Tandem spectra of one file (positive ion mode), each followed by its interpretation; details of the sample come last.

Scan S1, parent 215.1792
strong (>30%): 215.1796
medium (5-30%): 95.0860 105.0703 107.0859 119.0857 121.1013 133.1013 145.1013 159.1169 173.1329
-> The ion is C16H23+. Possibly formed in the source. Estimated probability 1.00. It comes off at 305 s.
Peaks: 215.1796 C16H23+ (precursor); 173.1329 C13H17+ (C3H6 lost); 159.1169 C12H15+ (C4H8 lost); 145.1013 C11H13+ (C5H10 lost); 133.1013 C10H13+ (C6H10 lost); 121.1013 C9H13+ (C7H10 lost); 119.0857 C9H11+ (C7H12 lost); 107.0859 C8H11+; 105.0703 C8H9+; 95.0860 C7H11+

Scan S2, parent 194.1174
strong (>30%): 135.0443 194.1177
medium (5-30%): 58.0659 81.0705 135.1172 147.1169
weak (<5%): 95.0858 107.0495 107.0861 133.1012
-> The ion is C11H16NO2+. Estimated probability 1.00. It comes off at 322 s.
Peaks: 194.1177 C11H16NO2+ (precursor); 135.1172 C10H15+ (CHNO2 lost); 135.0443 C8H7O2+ (C3H9N lost); 133.1012 C10H13+ (CH3NO2 lost); 107.0861 C8H11+ (C3H5NO2 lost); 107.0495 C7H7O+ (C4H9NO lost); 95.0858 C7H11+ (C4H5NO2 lost); 81.0705 C6H9+; 58.0659 C3H8N+
Possible structures for C11H16NO2 [M]+ (probability): 30% (4-carboxyphenyl)methyl-trimethylazanium, C[N+](C)(C)Cc1ccc(C(=O)O)cc1; 70% not listed

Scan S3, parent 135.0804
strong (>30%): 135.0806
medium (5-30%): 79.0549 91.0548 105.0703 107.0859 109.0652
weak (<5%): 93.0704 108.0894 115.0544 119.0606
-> The ion is C9H11O+. Estimated probability 1.00. It comes off at 331 s.
Peaks: 135.0806 C9H11O+ (precursor); 109.0652 C7H9O+ (C2H2 lost); 107.0859 C8H11+ (CO lost); 105.0703 C8H9+ (CH2O lost); 93.0704 C7H9+ (C2H2O lost); 91.0548 C7H7+ (C2H4O lost); 79.0549 C6H7+ (C3H4O lost)

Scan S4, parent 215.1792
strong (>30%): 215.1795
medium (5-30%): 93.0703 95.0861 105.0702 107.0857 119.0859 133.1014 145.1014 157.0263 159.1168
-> The ion is C16H23+. Estimated probability 1.00. It comes off at 349 s.
Peaks: 215.1795 C16H23+ (precursor); 159.1168 C12H15+ (C4H8 lost); 145.1014 C11H13+ (C5H10 lost); 133.1014 C10H13+ (C6H10 lost); 119.0859 C9H11+ (C7H12 lost); 107.0857 C8H11+; 105.0702 C8H9+; 95.0861 C7H11+; 93.0703 C7H9+

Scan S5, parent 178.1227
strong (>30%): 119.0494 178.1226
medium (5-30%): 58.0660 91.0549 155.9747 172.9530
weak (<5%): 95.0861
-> The ion is C11H16NO+. Estimated probability 1.00. It comes off at 359 s.
Peaks: 178.1226 C11H16NO+ (precursor); 119.0494 C8H7O+ (C3H9N lost); 95.0861 C7H11+ (C4H5NO lost); 91.0549 C7H7+ (C4H9NO lost); 58.0660 C3H8N+
Possible structures for C11H16NO [M]+ (probability): 34% (3-formylphenyl)methyl-trimethylazanium, C[N+](C)(C)Cc1cccc(C=O)c1; 27% (2-formylphenyl)methyl-trimethylazanium, C[N+](C)(C)Cc1ccccc1C=O; 16% trimethyl(phenacyl)azanium, C[N+](C)(C)CC(=O)c1ccccc1; 4% (4-formylphenyl)methyl-trimethylazanium, C[N+](C)(C)Cc1ccc(C=O)cc1; 19% not listed

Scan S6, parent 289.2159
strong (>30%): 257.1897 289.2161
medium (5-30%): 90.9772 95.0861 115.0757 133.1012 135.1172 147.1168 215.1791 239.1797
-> The ion is C19H29O2+. Estimated probability 1.00. It comes off at 362 s.
Peaks: 289.2161 C19H29O2+ (precursor); 257.1897 C18H25O+ (CH4O lost); 239.1797 C18H23+ (CH6O2 lost); 215.1791 C16H23+ (C3H6O2 lost); 147.1168 C11H15+; 135.1172 C10H15+; 133.1012 C10H13+; 115.0757 C6H11O2+; 95.0861 C7H11+

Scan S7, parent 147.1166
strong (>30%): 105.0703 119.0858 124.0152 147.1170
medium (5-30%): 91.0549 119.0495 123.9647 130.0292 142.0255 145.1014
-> The ion is C11H15+. Estimated probability 1.00. It comes off at 363 s.
Peaks: 147.1170 C11H15+ (precursor); 119.0858 C9H11+ (C2H4 lost); 105.0703 C8H9+ (C3H6 lost); 91.0549 C7H7+ (C4H8 lost)

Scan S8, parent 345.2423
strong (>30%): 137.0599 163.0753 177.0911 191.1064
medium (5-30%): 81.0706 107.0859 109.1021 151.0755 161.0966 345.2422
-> The ion is C22H33O3+. Estimated probability 1.00. It comes off at 387 s.
Peaks: 345.2422 C22H33O3+ (precursor); 191.1064 C12H15O2+; 177.0911 C11H13O2+; 163.0753 C10H11O2+; 161.0966 C11H13O+; 151.0755 C9H11O2+; 137.0599 C8H9O2+; 109.1021 C8H13+; 107.0859 C8H11+; 81.0706 C6H9+

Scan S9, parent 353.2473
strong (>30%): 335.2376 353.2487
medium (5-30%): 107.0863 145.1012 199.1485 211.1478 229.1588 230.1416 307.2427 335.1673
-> The ion is C24H33O2+. Estimated probability 0.97. It comes off at 391 s.
Peaks: 353.2487 C24H33O2+ (precursor); 335.2376 C24H31O+ (H2O lost); 307.2427 C23H31+ (CH2O2 lost); 229.1588 C16H21O+; 211.1478 C16H19+; 199.1485 C15H19+; 145.1012 C11H13+; 107.0863 C8H11+

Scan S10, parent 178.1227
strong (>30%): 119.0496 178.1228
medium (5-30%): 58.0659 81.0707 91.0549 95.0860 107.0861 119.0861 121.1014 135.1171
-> The ion is C11H16NO+. Estimated probability 0.98. It comes off at 395 s.
Peaks: 178.1228 C11H16NO+ (precursor); 135.1171 C10H15+ (HNCO lost); 121.1014 C9H13+ (C2H3NO lost); 119.0861 C9H11+ (C2H5NO lost); 119.0496 C8H7O+ (C3H9N lost); 107.0861 C8H11+ (C3H5NO lost); 95.0860 C7H11+ (C4H5NO lost); 91.0549 C7H7+ (C4H9NO lost); 81.0707 C6H9+ (C5H7NO lost); 58.0659 C3H8N+
Possible structures for C11H16NO [M]+ (probability): 21% (2-formylphenyl)methyl-trimethylazanium, C[N+](C)(C)Cc1ccccc1C=O; 16% trimethyl(phenacyl)azanium, C[N+](C)(C)CC(=O)c1ccccc1; 11% (4-formylphenyl)methyl-trimethylazanium, C[N+](C)(C)Cc1ccc(C=O)cc1; 8% (3-formylphenyl)methyl-trimethylazanium, C[N+](C)(C)Cc1cccc(C=O)c1; 44% not listed

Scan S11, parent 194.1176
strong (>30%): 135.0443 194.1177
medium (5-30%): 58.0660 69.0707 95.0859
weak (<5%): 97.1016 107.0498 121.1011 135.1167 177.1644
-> The ion is C11H16NO2+. Estimated probability 1.00. It comes off at 415 s.
Peaks: 194.1177 C11H16NO2+ (precursor); 135.1167 C10H15+ (CHNO2 lost); 135.0443 C8H7O2+ (C3H9N lost); 121.1011 C9H13+ (C2H3NO2 lost); 107.0498 C7H7O+ (C4H9NO lost); 97.1016 C7H13+ (C4H3NO2 lost); 95.0859 C7H11+ (C4H5NO2 lost); 69.0707 C5H9+; 58.0660 C3H8N+
Possible structures for C11H16NO2 [M]+ (probability): 30% (4-carboxyphenyl)methyl-trimethylazanium, C[N+](C)(C)Cc1ccc(C(=O)O)cc1; 70% not listed

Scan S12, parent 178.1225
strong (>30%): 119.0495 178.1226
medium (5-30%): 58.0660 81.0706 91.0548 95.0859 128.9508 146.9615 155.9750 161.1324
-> The ion is C11H16NO+. Estimated probability 1.00. It comes off at 432 s.
Peaks: 178.1226 C11H16NO+ (precursor); 119.0495 C8H7O+ (C3H9N lost); 95.0859 C7H11+ (C4H5NO lost); 91.0548 C7H7+ (C4H9NO lost); 81.0706 C6H9+ (C5H7NO lost); 58.0660 C3H8N+
Possible structures for C11H16NO [M]+ (probability): 28% (2-formylphenyl)methyl-trimethylazanium, C[N+](C)(C)Cc1ccccc1C=O; 17% trimethyl(phenacyl)azanium, C[N+](C)(C)CC(=O)c1ccccc1; 11% (3-formylphenyl)methyl-trimethylazanium, C[N+](C)(C)Cc1cccc(C=O)c1; 7% (4-formylphenyl)methyl-trimethylazanium, C[N+](C)(C)Cc1ccc(C=O)cc1; 37% not listed

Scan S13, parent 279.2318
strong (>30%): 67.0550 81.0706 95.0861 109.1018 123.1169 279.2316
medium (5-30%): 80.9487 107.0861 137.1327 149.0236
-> The ion is C18H31O2+. Class: Fatty Acyls. Estimated probability 1.00. It comes off at 446 s.
Peaks: 279.2316 C18H31O2+ (precursor); 137.1327 C10H17+; 123.1169 C9H15+; 109.1018 C8H13+; 107.0861 C8H11+; 95.0861 C7H11+; 81.0706 C6H9+; 67.0550 C5H7+

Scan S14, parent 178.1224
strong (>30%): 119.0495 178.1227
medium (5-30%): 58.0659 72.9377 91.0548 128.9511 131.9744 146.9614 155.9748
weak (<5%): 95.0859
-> The ion is C11H16NO+. Estimated probability 1.00. It comes off at 463 s.
Peaks: 178.1227 C11H16NO+ (precursor); 119.0495 C8H7O+ (C3H9N lost); 95.0859 C7H11+ (C4H5NO lost); 91.0548 C7H7+ (C4H9NO lost); 58.0659 C3H8N+
Possible structures for C11H16NO [M]+ (probability): 28% (2-formylphenyl)methyl-trimethylazanium, C[N+](C)(C)Cc1ccccc1C=O; 17% trimethyl(phenacyl)azanium, C[N+](C)(C)CC(=O)c1ccccc1; 11% (3-formylphenyl)methyl-trimethylazanium, C[N+](C)(C)Cc1cccc(C=O)c1; 7% (4-formylphenyl)methyl-trimethylazanium, C[N+](C)(C)Cc1ccc(C=O)cc1; 37% not listed

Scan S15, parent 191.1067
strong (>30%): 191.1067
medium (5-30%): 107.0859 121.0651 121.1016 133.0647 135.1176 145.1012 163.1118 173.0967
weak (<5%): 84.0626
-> The ion is C12H15O2+. Estimated probability 1.00. It comes off at 474 s.
Peaks: 191.1067 C12H15O2+ (precursor); 173.0967 C12H13O+ (H2O lost); 163.1118 C11H15O+ (CO lost); 145.1012 C11H13+ (CH2O2 lost); 135.1176 C10H15+ (C2O2 lost); 133.0647 C9H9O+ (C3H6O lost); 121.1016 C9H13+ (C3H2O2 lost); 121.0651 C8H9O+ (C4H6O lost); 107.0859 C8H11+ (C4H4O2 lost)

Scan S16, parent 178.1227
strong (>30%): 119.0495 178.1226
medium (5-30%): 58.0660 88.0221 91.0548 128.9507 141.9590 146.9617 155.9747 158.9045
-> The ion is C11H16NO+. Estimated probability 1.00. It comes off at 493 s.
Peaks: 178.1226 C11H16NO+ (precursor); 119.0495 C8H7O+ (C3H9N lost); 91.0548 C7H7+ (C4H9NO lost); 58.0660 C3H8N+
Possible structures for C11H16NO [M]+ (probability): 28% (2-formylphenyl)methyl-trimethylazanium, C[N+](C)(C)Cc1ccccc1C=O; 17% trimethyl(phenacyl)azanium, C[N+](C)(C)CC(=O)c1ccccc1; 11% (3-formylphenyl)methyl-trimethylazanium, C[N+](C)(C)Cc1cccc(C=O)c1; 7% (4-formylphenyl)methyl-trimethylazanium, C[N+](C)(C)Cc1ccc(C=O)cc1; 37% not listed

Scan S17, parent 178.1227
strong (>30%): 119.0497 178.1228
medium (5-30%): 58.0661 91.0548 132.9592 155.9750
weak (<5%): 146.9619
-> The ion is C11H16NO+. Estimated probability 1.00. It comes off at 524 s.
Peaks: 178.1228 C11H16NO+ (precursor); 119.0497 C8H7O+ (C3H9N lost); 91.0548 C7H7+ (C4H9NO lost); 58.0661 C3H8N+
Possible structures for C11H16NO [M]+ (probability): 28% (2-formylphenyl)methyl-trimethylazanium, C[N+](C)(C)Cc1ccccc1C=O; 17% trimethyl(phenacyl)azanium, C[N+](C)(C)CC(=O)c1ccccc1; 11% (3-formylphenyl)methyl-trimethylazanium, C[N+](C)(C)Cc1cccc(C=O)c1; 7% (4-formylphenyl)methyl-trimethylazanium, C[N+](C)(C)Cc1ccc(C=O)cc1; 37% not listed

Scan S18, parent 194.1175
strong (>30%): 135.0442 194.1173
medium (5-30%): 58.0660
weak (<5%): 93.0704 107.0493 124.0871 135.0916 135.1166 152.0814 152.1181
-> The ion is C11H16NO2+. Estimated probability 1.00. It comes off at 707 s.
Peaks: 194.1173 C11H16NO2+ (precursor); 135.1166 C10H15+ (CHNO2 lost); 135.0442 C8H7O2+ (C3H9N lost); 107.0493 C7H7O+ (C4H9NO lost); 93.0704 C7H9+; 58.0660 C3H8N+
Possible structures for C11H16NO2 [M]+ (probability): 38% (4-carboxyphenyl)methyl-trimethylazanium, C[N+](C)(C)Cc1ccc(C(=O)O)cc1; 62% not listed

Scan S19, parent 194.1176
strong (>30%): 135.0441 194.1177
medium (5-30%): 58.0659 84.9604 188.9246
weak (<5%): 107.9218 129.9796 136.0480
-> The ion is C11H16NO2+. Estimated probability 1.00. It comes off at 737 s.
Peaks: 194.1177 C11H16NO2+ (precursor); 135.0441 C8H7O2+ (C3H9N lost); 58.0659 C3H8N+
Possible structures for C11H16NO2 [M]+ (probability): 40% (4-carboxyphenyl)methyl-trimethylazanium, C[N+](C)(C)Cc1ccc(C(=O)O)cc1; 5% (3-carboxyphenyl)methyl-trimethylazanium, C[N+](C)(C)Cc1cccc(C(=O)O)c1; 55% not listed

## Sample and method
Organism: Rattus norvegicus
MS platform: Q Exactive
Sample: method: C18 reverse phase, positive mode, Q Exactive; treatment: control diet; latitude and longitude as deposited: 42.06 N, 87.67 W; extract: methanol-water methanol-water (1:1); material: feces; time: time point 2; strain: Sprague Dawley
Data set: ONR Primary - Stool and Plasma
